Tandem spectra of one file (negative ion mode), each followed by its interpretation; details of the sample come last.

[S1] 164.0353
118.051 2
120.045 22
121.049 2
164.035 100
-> C8H6NO3-; most likely C8H7NO3 as [M-H]-. No structure assigned.
Candidates for C8H7NO3 [M-H]-, with the chance of each: Formylanthranilic acid, O=CNc1ccccc1C(=O)O, p=0.17; 5-Pyridoxolactone, Cc1ncc2c(c1O)COC2=O, p=0.10; 4-formamidobenzoic acid, O=CNc1ccc(C(=O)O)cc1, p=0.05; something else, p=0.68

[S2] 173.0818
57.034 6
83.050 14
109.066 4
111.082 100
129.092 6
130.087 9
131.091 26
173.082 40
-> Main product ions: 129.092 C7H13O2-, 111.082 C7H11O-, 83.050 C5H7O-, 57.034 C3H5O-. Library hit: Suberic acid; C8H14O4; [M-H]-; O=C(O)CCCCCCC(=O)O. Shorthand FA 8:1;O2. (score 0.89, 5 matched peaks).

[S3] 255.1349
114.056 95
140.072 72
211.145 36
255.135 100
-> Fragment formulas: 211.145 C11H19N2O2-, 140.072 C7H10NO2-, 114.056 C5H8NO2-. The ion is C12H19N2O4-. Likely class: Carboxylic acids and derivatives.

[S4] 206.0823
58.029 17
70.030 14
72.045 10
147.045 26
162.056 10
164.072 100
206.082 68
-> Main product ions: 164.072 C9H10NO2-, 147.045 C9H7O2-, 58.029 C2H4NO-. The ion is C11H12NO3-. Likely class: Carboxylic acids and derivatives.

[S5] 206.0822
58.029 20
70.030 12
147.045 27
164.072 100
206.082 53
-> Main product ions: 164.072 C9H10NO2-, 147.045 C9H7O2-. The ion is C11H12NO3-. Likely class: Carboxylic acids and derivatives.
